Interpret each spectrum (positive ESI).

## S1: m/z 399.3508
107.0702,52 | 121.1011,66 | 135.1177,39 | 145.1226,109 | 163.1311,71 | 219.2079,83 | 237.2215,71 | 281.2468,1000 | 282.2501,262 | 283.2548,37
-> Peaks explained: 281.2468 C18H33O2+, 145.1226 C8H17O2+. Ion C24H47O4+, likely [M+H]+ of C24H46O4; structure open. Likely class: Fatty Acyls. Estimated probability 0.95. Elutes at 8.7 min.
Structure candidates for C24H46O4 [M+H]+, most likely first: CCCCCCC=CCCCCCCCC(=O)OCCOCCOCCCC (in silico) (0.21); none of these (0.79)

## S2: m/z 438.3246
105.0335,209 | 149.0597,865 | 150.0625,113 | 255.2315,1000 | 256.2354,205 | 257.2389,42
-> Assigned ions: 255.2315 C16H31O2+, 149.0597 C9H9O2+, 105.0335 C7H5O+. Ion C25H44NO5+, likely [M+NH4]+ of C25H40O5; structure open. Estimated probability 0.97. Elutes at 8.3 min.
Structure candidates for C25H40O5 [M+NH4]+, most likely first: CCCCCCCCCCCCCC(=O)OCCOCCOC(=O)c1ccccc1 (in silico) (0.21); none of these (0.79)

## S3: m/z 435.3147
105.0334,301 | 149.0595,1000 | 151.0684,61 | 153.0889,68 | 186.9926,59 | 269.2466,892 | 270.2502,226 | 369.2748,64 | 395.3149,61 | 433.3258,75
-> Assigned ions: 269.2466 C17H33O2+, 153.0889 C9H13O2+, 149.0595 C9H9O2+, 105.0334 C7H5O+. Ion C26H43O5+, likely [M+H]+ of C26H42O5; structure open. Likely class: Benzene and substituted derivatives. Estimated probability 0.91. Elutes at 8.6 min.
Structure candidates for C26H42O5 [M+H]+, most likely first: CCCCCCCCCCCCCCC(=O)OCCOCCOC(=O)c1ccccc1 (in silico) (0.16); none of these (0.84)

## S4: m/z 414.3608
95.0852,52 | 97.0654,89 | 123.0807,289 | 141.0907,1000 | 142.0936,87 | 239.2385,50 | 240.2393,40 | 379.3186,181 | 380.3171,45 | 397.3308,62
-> Main product ions: 141.0907 C8H13O2+, 123.0807 C8H11O+. Ion C24H48NO4+, likely [M+NH4]+ of C24H44O4; structure open. Estimated probability 0.96. Elutes at 8.4 min.

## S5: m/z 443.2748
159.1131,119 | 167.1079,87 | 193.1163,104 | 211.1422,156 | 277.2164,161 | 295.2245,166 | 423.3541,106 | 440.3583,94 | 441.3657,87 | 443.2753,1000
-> Ion C25H40NaO5+, likely [M+Na]+ of C25H40O5; structure open. Another ion of the same compound would help confirm this. Estimated probability 0.91. Elutes at 8.4 min.

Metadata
Organism or sample type: Homo sapiens
Instrument: maXis
Material: skin swab
Project: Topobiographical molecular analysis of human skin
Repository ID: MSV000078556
